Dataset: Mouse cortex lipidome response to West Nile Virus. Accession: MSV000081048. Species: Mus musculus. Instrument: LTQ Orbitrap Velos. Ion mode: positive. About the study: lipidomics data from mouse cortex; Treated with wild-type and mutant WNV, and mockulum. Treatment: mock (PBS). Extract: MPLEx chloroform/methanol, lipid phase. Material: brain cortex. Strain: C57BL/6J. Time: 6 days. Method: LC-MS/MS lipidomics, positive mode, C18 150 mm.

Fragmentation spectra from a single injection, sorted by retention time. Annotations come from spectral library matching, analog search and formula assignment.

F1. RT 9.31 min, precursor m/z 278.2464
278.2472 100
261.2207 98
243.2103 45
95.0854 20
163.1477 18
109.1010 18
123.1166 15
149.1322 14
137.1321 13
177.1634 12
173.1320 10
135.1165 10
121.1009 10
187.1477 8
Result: The ion is C18H32NO+.
Fragment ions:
  m/z 95.0854 C7H11+
  m/z 109.1010 C8H13+
  m/z 121.1009 C9H13+
  m/z 123.1166 C9H15+
  m/z 135.1165 C10H15+
  m/z 137.1321 C10H17+
  m/z 149.1322 C11H17+
  m/z 163.1477 C12H19+
  m/z 177.1634 C13H21+
  m/z 243.2103 C18H27+ (H2O + NH3 lost)
  m/z 261.2207 C18H29O+ (NH3 lost)
  m/z 278.2472 precursor

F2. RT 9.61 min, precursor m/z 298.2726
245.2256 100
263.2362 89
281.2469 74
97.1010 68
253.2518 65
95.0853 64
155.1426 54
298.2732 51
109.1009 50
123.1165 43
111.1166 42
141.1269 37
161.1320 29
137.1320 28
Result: The ion is C18H36NO2+. Likely class: Fatty Acyls.
Fragment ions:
  m/z 95.0853 C7H11+
  m/z 97.1010 C7H13+
  m/z 109.1009 C8H13+
  m/z 111.1166 C8H15+
  m/z 123.1165 C9H15+
  m/z 137.1320 C10H17+
  m/z 141.1269 C9H17O+
  m/z 155.1426 C10H19O+
  m/z 161.1320 C12H17+
  m/z 245.2256 C18H29+ (2 H2O + NH3 lost)
  m/z 253.2518 C17H33O+ (CH3NO lost)
  m/z 263.2362 C18H31O+ (H2O + NH3 lost)
  m/z 281.2469 C18H33O2+ (NH3 lost)
  m/z 298.2732 precursor
Structure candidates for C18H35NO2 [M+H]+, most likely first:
  CCCCCCCCCC(=O)CCCCCCCC(N)=O (in silico): 0.13
  10-oxooctadecanamide, CCCCCCCCC(=O)CCCCCCCCC(N)=O: 0.03
  not listed: 0.84

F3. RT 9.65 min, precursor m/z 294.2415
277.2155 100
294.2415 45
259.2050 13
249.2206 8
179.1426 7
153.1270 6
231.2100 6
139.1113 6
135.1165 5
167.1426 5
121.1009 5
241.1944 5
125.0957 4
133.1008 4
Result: The ion is C18H32NO2+.
Fragment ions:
  m/z 121.1009 C9H13+
  m/z 125.0957 C8H13O+
  m/z 135.1165 C10H15+
  m/z 139.1113 C9H15O+
  m/z 153.1270 C10H17O+
  m/z 167.1426 C11H19O+
  m/z 179.1426 C12H19O+
  m/z 231.2100 C17H27+ (CH5NO2 lost)
  m/z 241.1944 C18H25+ (2 H2O + NH3 lost)
  m/z 249.2206 C17H29O+ (CH3NO lost)
  m/z 259.2050 C18H27O+ (H2O + NH3 lost)
  m/z 277.2155 C18H29O2+ (NH3 lost)
  m/z 294.2415 precursor

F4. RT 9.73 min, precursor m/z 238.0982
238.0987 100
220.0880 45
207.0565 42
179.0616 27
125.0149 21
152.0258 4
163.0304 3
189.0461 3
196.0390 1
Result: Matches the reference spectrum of Ketamine. Formula C13H16ClNO, ion [M+H]+, structure CNC1(c2ccccc2Cl)CCCCC1=O. A positional isomer or stereoisomer could give the same spectrum.
Fragment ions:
  m/z 125.0149 C7H6Cl+ chlorobenzyl
  m/z 152.0258 C8H7ClN+ (C5H10O lost)
  m/z 163.0304 C10H8Cl+ (C3H9NO lost)
  m/z 179.0616 C11H12Cl+ (C2H5NO lost)
  m/z 189.0461 C12H10Cl+ (CH7NO lost)
  m/z 207.0565 C12H12ClO+ (CH5N lost)
  m/z 220.0880 C13H15ClN+ (H2O lost)
  m/z 238.0987 precursor

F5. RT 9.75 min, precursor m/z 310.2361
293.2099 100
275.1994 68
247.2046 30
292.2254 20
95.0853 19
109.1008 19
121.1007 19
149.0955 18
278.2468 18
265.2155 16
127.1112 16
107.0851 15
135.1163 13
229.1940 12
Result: The ion is C18H32NO3+.
Fragment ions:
  m/z 95.0853 C7H11+
  m/z 107.0851 C8H11+
  m/z 109.1008 C8H13+
  m/z 121.1007 C9H13+
  m/z 127.1112 C8H15O+
  m/z 135.1163 C10H15+
  m/z 149.0955 C10H13O+
  m/z 229.1940 C17H25+ (CH7NO3 lost)
  m/z 247.2046 C17H27O+ (CH5NO2 lost)
  m/z 265.2155 C17H29O2+ (CH3NO lost)
  m/z 275.1994 C18H27O2+ (H2O + NH3 lost)
  m/z 292.2254 C18H30NO2+ (H2O lost)
  m/z 293.2099 C18H29O3+ (NH3 lost)

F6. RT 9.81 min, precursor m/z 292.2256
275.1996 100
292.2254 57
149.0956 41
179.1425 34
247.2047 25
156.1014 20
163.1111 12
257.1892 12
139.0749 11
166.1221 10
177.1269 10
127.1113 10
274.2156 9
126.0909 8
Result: The ion is C18H30NO2+.
Fragment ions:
  m/z 126.0909 C7H12NO+
  m/z 127.1113 C8H15O+
  m/z 139.0749 C8H11O2+
  m/z 149.0956 C10H13O+
  m/z 156.1014 C8H14NO2+
  m/z 163.1111 C11H15O+
  m/z 166.1221 C10H16NO+
  m/z 177.1269 C12H17O+
  m/z 179.1425 C12H19O+
  m/z 247.2047 C17H27O+ (CH3NO lost)
  m/z 257.1892 C18H25O+ (H2O + NH3 lost)
  m/z 274.2156 C18H28NO+ (H2O lost)
  m/z 275.1996 C18H27O2+ (NH3 lost)
  m/z 292.2254 precursor

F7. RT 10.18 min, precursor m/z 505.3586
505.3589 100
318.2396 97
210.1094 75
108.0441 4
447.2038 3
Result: The ion is C27H50N2NaO5+.
Fragment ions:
  m/z 210.1094 C9H17NNaO3+
  m/z 318.2396 C18H33NNaO2+
  m/z 505.3589 precursor

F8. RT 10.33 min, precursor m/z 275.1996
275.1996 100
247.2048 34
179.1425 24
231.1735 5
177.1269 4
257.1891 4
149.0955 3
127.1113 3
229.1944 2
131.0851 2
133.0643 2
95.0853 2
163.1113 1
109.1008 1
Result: The ion is C18H27O2+.
Fragment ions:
  m/z 95.0853 C7H11+
  m/z 109.1008 C8H13+
  m/z 127.1113 C8H15O+
  m/z 131.0851 C10H11+
  m/z 133.0643 C9H9O+
  m/z 149.0955 C10H13O+
  m/z 163.1113 C11H15O+
  m/z 177.1269 C12H17O+ (C6H10O lost)
  m/z 179.1425 C12H19O+ (C6H8O lost)
  m/z 229.1944 C17H25+ (CH2O2 lost)
  m/z 231.1735 C16H23O+ (C2H4O lost)
  m/z 247.2048 C17H27O+ (CO lost)
  m/z 257.1891 C18H25O+ (H2O lost)
  m/z 275.1996 precursor

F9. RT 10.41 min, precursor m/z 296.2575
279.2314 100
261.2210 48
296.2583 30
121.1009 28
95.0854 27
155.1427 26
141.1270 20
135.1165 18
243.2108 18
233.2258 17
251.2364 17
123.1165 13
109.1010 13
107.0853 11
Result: The ion is C18H34NO2+.
Fragment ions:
  m/z 95.0854 C7H11+
  m/z 107.0853 C8H11+
  m/z 109.1010 C8H13+
  m/z 121.1009 C9H13+
  m/z 123.1165 C9H15+
  m/z 135.1165 C10H15+
  m/z 141.1270 C9H17O+
  m/z 155.1427 C10H19O+
  m/z 233.2258 C17H29+ (CH5NO2 lost)
  m/z 243.2108 C18H27+ (2 H2O + NH3 lost)
  m/z 251.2364 C17H31O+ (CH3NO lost)
  m/z 261.2210 C18H29O+ (H2O + NH3 lost)
  m/z 279.2314 C18H31O2+ (NH3 lost)
  m/z 296.2583 precursor

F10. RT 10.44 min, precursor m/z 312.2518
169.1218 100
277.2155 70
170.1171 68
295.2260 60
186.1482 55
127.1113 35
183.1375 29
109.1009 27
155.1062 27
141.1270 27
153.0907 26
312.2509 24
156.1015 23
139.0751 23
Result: The ion is C18H34NO3+.
Fragment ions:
  m/z 109.1009 C8H13+
  m/z 127.1113 C8H15O+
  m/z 139.0751 C8H11O2+
  m/z 141.1270 C9H17O+
  m/z 153.0907 C9H13O2+
  m/z 155.1062 C9H15O2+
  m/z 156.1015 C8H14NO2+
  m/z 169.1218 C10H17O2+
  m/z 170.1171 C9H16NO2+
  m/z 183.1375 C11H19O2+
  m/z 186.1482 C10H20NO2+
  m/z 277.2155 C18H29O2+ (H2O + NH3 lost)
  m/z 295.2260 C18H31O3+ (NH3 lost)
  m/z 312.2509 precursor

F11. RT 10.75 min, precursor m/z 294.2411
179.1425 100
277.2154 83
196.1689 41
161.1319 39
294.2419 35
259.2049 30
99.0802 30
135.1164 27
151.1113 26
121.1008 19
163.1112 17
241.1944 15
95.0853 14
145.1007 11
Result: The ion is C18H32NO2+.
Fragment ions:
  m/z 95.0853 C7H11+
  m/z 99.0802 C6H11O+
  m/z 121.1008 C9H13+
  m/z 135.1164 C10H15+
  m/z 145.1007 C11H13+
  m/z 151.1113 C10H15O+
  m/z 161.1319 C12H17+
  m/z 163.1112 C11H15O+
  m/z 179.1425 C12H19O+
  m/z 196.1689 C12H22NO+ (C6H10O lost)
  m/z 241.1944 C18H25+ (2 H2O + NH3 lost)
  m/z 259.2049 C18H27O+ (H2O + NH3 lost)
  m/z 277.2154 C18H29O2+ (NH3 lost)
  m/z 294.2419 precursor

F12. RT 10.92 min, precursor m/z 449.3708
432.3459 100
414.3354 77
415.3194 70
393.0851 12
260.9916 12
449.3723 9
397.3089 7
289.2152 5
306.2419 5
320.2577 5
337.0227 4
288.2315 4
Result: The ion is C27H49N2O3+.
Fragment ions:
  m/z 289.2152 C19H29O2+
  m/z 306.2419 C19H32NO2+
  m/z 320.2577 C20H34NO2+
  m/z 414.3354 C27H44NO2+ (H2O + NH3 lost)
  m/z 432.3459 C27H46NO3+ (NH3 lost)
  m/z 449.3723 precursor

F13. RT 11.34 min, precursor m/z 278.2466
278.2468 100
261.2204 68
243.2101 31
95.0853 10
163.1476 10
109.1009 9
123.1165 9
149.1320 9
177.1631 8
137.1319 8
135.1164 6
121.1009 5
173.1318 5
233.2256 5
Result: The ion is C18H32NO+.
Fragment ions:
  m/z 95.0853 C7H11+
  m/z 109.1009 C8H13+
  m/z 121.1009 C9H13+
  m/z 123.1165 C9H15+
  m/z 135.1164 C10H15+
  m/z 137.1319 C10H17+
  m/z 149.1320 C11H17+
  m/z 163.1476 C12H19+
  m/z 177.1631 C13H21+
  m/z 233.2256 C17H29+ (CH3NO lost)
  m/z 243.2101 C18H27+ (H2O + NH3 lost)
  m/z 261.2204 C18H29O+ (NH3 lost)
  m/z 278.2468 precursor

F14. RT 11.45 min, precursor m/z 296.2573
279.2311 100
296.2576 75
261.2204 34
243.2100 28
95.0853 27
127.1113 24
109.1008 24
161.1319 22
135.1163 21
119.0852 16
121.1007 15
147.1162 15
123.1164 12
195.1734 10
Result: The ion is C18H34NO2+.
Fragment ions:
  m/z 95.0853 C7H11+
  m/z 109.1008 C8H13+
  m/z 119.0852 C9H11+
  m/z 121.1007 C9H13+
  m/z 123.1164 C9H15+
  m/z 127.1113 C8H15O+
  m/z 135.1163 C10H15+
  m/z 147.1162 C11H15+
  m/z 161.1319 C12H17+
  m/z 195.1734 C13H23O+
  m/z 243.2100 C18H27+ (2 H2O + NH3 lost)
  m/z 261.2204 C18H29O+ (H2O + NH3 lost)
  m/z 279.2311 C18H31O2+ (NH3 lost)
  m/z 296.2576 precursor

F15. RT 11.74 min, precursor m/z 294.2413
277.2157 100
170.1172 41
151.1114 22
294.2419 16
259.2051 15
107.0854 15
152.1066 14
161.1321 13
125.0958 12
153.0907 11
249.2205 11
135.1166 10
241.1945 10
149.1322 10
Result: The ion is C18H32NO2+.
Fragment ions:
  m/z 107.0854 C8H11+
  m/z 125.0958 C8H13O+
  m/z 135.1166 C10H15+
  m/z 149.1322 C11H17+
  m/z 151.1114 C10H15O+
  m/z 152.1066 C9H14NO+
  m/z 153.0907 C9H13O2+
  m/z 161.1321 C12H17+
  m/z 170.1172 C9H16NO2+
  m/z 241.1945 C18H25+ (2 H2O + NH3 lost)
  m/z 249.2205 C17H29O+ (CH3NO lost)
  m/z 259.2051 C18H27O+ (H2O + NH3 lost)
  m/z 277.2157 C18H29O2+ (NH3 lost)
  m/z 294.2419 precursor

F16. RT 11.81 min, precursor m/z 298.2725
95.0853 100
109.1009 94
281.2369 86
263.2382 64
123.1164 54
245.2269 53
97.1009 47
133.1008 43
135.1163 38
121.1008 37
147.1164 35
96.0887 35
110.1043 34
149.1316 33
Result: The ion is C18H36NO2+.
Fragment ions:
  m/z 95.0853 C7H11+
  m/z 97.1009 C7H13+
  m/z 109.1009 C8H13+
  m/z 121.1008 C9H13+
  m/z 123.1164 C9H15+
  m/z 133.1008 C10H13+
  m/z 135.1163 C10H15+
  m/z 147.1164 C11H15+
  m/z 149.1316 C11H17+
  m/z 245.2269 C18H29+ (2 H2O + NH3 lost)

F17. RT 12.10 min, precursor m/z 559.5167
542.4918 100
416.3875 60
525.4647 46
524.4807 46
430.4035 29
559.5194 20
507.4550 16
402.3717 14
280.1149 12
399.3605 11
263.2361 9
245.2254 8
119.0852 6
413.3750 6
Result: Best ion formula, uncertain: C36H67N2O2+.
Fragment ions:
  m/z 119.0852 C9H11+
  m/z 245.2254 C18H29+
  m/z 263.2361 C18H31O+
  m/z 399.3605 C28H47O+
  m/z 402.3717 C27H48NO+
  m/z 413.3750 C29H49O+
  m/z 416.3875 C28H50NO+
  m/z 430.4035 C29H52NO+
  m/z 524.4807 C36H62NO+ (H2O + NH3 lost)
  m/z 542.4918 C36H64NO2+ (NH3 lost)
  m/z 559.5194 precursor

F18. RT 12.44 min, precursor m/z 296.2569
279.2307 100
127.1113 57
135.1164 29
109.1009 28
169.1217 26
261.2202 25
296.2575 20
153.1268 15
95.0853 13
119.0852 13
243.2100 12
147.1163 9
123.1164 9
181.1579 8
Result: The ion is C18H34NO2+.
Fragment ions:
  m/z 95.0853 C7H11+
  m/z 109.1009 C8H13+
  m/z 119.0852 C9H11+
  m/z 123.1164 C9H15+
  m/z 127.1113 C8H15O+
  m/z 135.1164 C10H15+
  m/z 147.1163 C11H15+
  m/z 153.1268 C10H17O+
  m/z 169.1217 C10H17O2+
  m/z 181.1579 C12H21O+
  m/z 243.2100 C18H27+ (2 H2O + NH3 lost)
  m/z 261.2202 C18H29O+ (H2O + NH3 lost)
  m/z 279.2307 C18H31O2+ (NH3 lost)
  m/z 296.2575 precursor

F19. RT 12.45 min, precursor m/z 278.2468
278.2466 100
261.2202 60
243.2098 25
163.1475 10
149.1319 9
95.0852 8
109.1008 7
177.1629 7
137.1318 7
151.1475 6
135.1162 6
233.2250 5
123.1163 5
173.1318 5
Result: The ion is C18H32NO+.
Fragment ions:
  m/z 95.0852 C7H11+
  m/z 109.1008 C8H13+
  m/z 123.1163 C9H15+
  m/z 135.1162 C10H15+
  m/z 137.1318 C10H17+
  m/z 149.1319 C11H17+
  m/z 151.1475 C11H19+
  m/z 163.1475 C12H19+
  m/z 177.1629 C13H21+
  m/z 233.2250 C17H29+ (CH3NO lost)
  m/z 243.2098 C18H27+ (H2O + NH3 lost)
  m/z 261.2202 C18H29O+ (NH3 lost)
  m/z 278.2466 precursor

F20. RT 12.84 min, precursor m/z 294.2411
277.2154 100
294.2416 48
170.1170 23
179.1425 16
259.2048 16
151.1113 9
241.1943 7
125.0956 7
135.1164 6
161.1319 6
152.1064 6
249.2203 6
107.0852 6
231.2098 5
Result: The ion is C18H32NO2+.
Fragment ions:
  m/z 107.0852 C8H11+
  m/z 125.0956 C8H13O+
  m/z 135.1164 C10H15+
  m/z 151.1113 C10H15O+
  m/z 152.1064 C9H14NO+
  m/z 161.1319 C12H17+
  m/z 170.1170 C9H16NO2+
  m/z 179.1425 C12H19O+
  m/z 231.2098 C17H27+ (CH5NO2 lost)
  m/z 241.1943 C18H25+ (2 H2O + NH3 lost)
  m/z 249.2203 C17H29O+ (CH3NO lost)
  m/z 259.2048 C18H27O+ (H2O + NH3 lost)
  m/z 277.2154 C18H29O2+ (NH3 lost)
  m/z 294.2416 precursor

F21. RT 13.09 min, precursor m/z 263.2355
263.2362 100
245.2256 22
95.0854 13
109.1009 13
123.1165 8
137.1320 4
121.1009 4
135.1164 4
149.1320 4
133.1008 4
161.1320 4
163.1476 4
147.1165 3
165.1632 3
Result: The ion is C18H31O+. Likely class: Fatty Acyls.
Fragment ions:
  m/z 95.0854 C7H11+
  m/z 109.1009 C8H13+
  m/z 121.1009 C9H13+
  m/z 123.1165 C9H15+
  m/z 133.1008 C10H13+
  m/z 135.1164 C10H15+
  m/z 137.1320 C10H17+
  m/z 147.1165 C11H15+
  m/z 149.1320 C11H17+
  m/z 161.1320 C12H17+
  m/z 163.1476 C12H19+
  m/z 165.1632 C12H21+ (C6H10O lost)
  m/z 245.2256 C18H29+ (H2O lost)
  m/z 263.2362 precursor

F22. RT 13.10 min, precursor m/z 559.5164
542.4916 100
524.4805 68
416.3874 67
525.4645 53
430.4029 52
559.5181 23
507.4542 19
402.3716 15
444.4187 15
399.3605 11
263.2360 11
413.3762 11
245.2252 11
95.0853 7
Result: Best ion formula, uncertain: C36H67N2O2+.
Fragment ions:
  m/z 95.0853 C7H11+
  m/z 245.2252 C18H29+
  m/z 263.2360 C18H31O+
  m/z 399.3605 C28H47O+
  m/z 402.3716 C27H48NO+
  m/z 413.3762 C29H49O+
  m/z 416.3874 C28H50NO+
  m/z 430.4029 C29H52NO+
  m/z 444.4187 C30H54NO+
  m/z 524.4805 C36H62NO+ (H2O + NH3 lost)
  m/z 542.4916 C36H64NO2+ (NH3 lost)
  m/z 559.5181 precursor

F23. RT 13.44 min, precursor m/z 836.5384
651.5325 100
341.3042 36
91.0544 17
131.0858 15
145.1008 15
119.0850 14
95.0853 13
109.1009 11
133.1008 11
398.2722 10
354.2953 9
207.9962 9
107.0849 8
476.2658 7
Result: Fragments are those of a phosphatidylserine. Mass fits PS 40:6, C46H78NO10P, as [M+H]+.
Fragment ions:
  m/z 91.0544 C7H7+
  m/z 95.0853 C7H11+
  m/z 107.0849 C8H11+
  m/z 109.1009 C8H13+
  m/z 119.0850 C9H11+
  m/z 131.0858 C10H11+
  m/z 133.1008 C10H13+
  m/z 145.1008 C11H13+
  m/z 341.3042 C21H41O3+

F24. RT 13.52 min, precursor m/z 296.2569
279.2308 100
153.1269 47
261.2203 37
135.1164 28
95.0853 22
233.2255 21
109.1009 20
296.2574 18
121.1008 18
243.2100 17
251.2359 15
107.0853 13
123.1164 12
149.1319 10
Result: The ion is C18H34NO2+.
Fragment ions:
  m/z 95.0853 C7H11+
  m/z 107.0853 C8H11+
  m/z 109.1009 C8H13+
  m/z 121.1008 C9H13+
  m/z 123.1164 C9H15+
  m/z 135.1164 C10H15+
  m/z 149.1319 C11H17+
  m/z 153.1269 C10H17O+
  m/z 233.2255 C17H29+ (CH5NO2 lost)
  m/z 243.2100 C18H27+ (2 H2O + NH3 lost)
  m/z 251.2359 C17H31O+ (CH3NO lost)
  m/z 261.2203 C18H29O+ (H2O + NH3 lost)
  m/z 279.2308 C18H31O2+ (NH3 lost)
  m/z 296.2574 precursor

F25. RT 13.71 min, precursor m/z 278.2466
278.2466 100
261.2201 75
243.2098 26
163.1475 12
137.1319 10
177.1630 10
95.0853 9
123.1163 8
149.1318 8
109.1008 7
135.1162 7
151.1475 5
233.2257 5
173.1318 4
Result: The ion is C18H32NO+.
Fragment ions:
  m/z 95.0853 C7H11+
  m/z 109.1008 C8H13+
  m/z 123.1163 C9H15+
  m/z 135.1162 C10H15+
  m/z 137.1319 C10H17+
  m/z 149.1318 C11H17+
  m/z 151.1475 C11H19+
  m/z 163.1475 C12H19+
  m/z 177.1630 C13H21+
  m/z 233.2257 C17H29+ (CH3NO lost)
  m/z 243.2098 C18H27+ (H2O + NH3 lost)
  m/z 261.2201 C18H29O+ (NH3 lost)
  m/z 278.2466 precursor

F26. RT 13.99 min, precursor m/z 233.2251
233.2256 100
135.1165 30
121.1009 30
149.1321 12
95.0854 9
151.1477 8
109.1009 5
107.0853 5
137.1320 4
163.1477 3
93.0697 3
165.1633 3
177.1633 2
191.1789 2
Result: The ion is C17H29+.
Fragment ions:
  m/z 93.0697 C7H9+
  m/z 95.0854 C7H11+
  m/z 107.0853 C8H11+
  m/z 109.1009 C8H13+
  m/z 121.1009 C9H13+
  m/z 135.1165 C10H15+ (C7H14 lost)
  m/z 137.1320 C10H17+ (C7H12 lost)
  m/z 149.1321 C11H17+ (C6H12 lost)
  m/z 151.1477 C11H19+ (C6H10 lost)
  m/z 163.1477 C12H19+ (C5H10 lost)
  m/z 165.1633 C12H21+ (C5H8 lost)
  m/z 177.1633 C13H21+ (C4H8 lost)
  m/z 191.1789 C14H23+ (C3H6 lost)
  m/z 233.2256 precursor

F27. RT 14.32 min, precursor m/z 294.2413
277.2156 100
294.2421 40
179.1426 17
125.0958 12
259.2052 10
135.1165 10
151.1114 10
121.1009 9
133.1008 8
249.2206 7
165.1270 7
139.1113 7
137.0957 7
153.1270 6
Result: The ion is C18H32NO2+.
Fragment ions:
  m/z 121.1009 C9H13+
  m/z 125.0958 C8H13O+
  m/z 133.1008 C10H13+
  m/z 135.1165 C10H15+
  m/z 137.0957 C9H13O+
  m/z 139.1113 C9H15O+
  m/z 151.1114 C10H15O+
  m/z 153.1270 C10H17O+
  m/z 165.1270 C11H17O+
  m/z 179.1426 C12H19O+
  m/z 249.2206 C17H29O+ (CH3NO lost)
  m/z 259.2052 C18H27O+ (H2O + NH3 lost)
  m/z 277.2156 C18H29O2+ (NH3 lost)
  m/z 294.2421 precursor

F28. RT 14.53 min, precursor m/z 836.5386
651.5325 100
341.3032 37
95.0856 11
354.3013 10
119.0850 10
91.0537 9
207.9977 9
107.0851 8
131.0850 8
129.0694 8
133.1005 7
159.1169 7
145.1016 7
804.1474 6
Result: Lipid: PS 40:6 (C46H78NO10P, [M+H]+). Only the total of carbons and double bonds is known.
Fragment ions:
  m/z 91.0537 C7H7+
  m/z 95.0856 C7H11+
  m/z 107.0851 C8H11+
  m/z 119.0850 C9H11+
  m/z 129.0694 C10H9+
  m/z 131.0850 C10H11+
  m/z 133.1005 C10H13+
  m/z 145.1016 C11H13+
  m/z 159.1169 C12H15+
  m/z 341.3032 C21H41O3+

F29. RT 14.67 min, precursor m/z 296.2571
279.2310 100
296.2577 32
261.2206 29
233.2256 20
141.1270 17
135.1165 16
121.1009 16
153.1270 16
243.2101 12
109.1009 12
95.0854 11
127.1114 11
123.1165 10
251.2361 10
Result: The ion is C18H34NO2+.
Fragment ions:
  m/z 95.0854 C7H11+
  m/z 109.1009 C8H13+
  m/z 121.1009 C9H13+
  m/z 123.1165 C9H15+
  m/z 127.1114 C8H15O+
  m/z 135.1165 C10H15+
  m/z 141.1270 C9H17O+
  m/z 153.1270 C10H17O+
  m/z 233.2256 C17H29+ (CH5NO2 lost)
  m/z 243.2101 C18H27+ (2 H2O + NH3 lost)
  m/z 251.2361 C17H31O+ (CH3NO lost)
  m/z 261.2206 C18H29O+ (H2O + NH3 lost)
  m/z 279.2310 C18H31O2+ (NH3 lost)
  m/z 296.2577 precursor

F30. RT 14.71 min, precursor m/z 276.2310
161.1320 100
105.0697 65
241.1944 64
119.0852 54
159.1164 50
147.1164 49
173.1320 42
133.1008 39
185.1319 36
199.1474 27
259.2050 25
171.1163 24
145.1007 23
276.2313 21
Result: The ion is C18H30NO+.
Fragment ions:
  m/z 105.0697 C8H9+
  m/z 119.0852 C9H11+
  m/z 133.1008 C10H13+
  m/z 145.1007 C11H13+
  m/z 147.1164 C11H15+
  m/z 159.1164 C12H15+
  m/z 161.1320 C12H17+
  m/z 173.1320 C13H17+
  m/z 199.1474 C15H19+ (C3H11NO lost)
  m/z 241.1944 C18H25+ (H2O + NH3 lost)
  m/z 259.2050 C18H27O+ (NH3 lost)
  m/z 276.2313 precursor
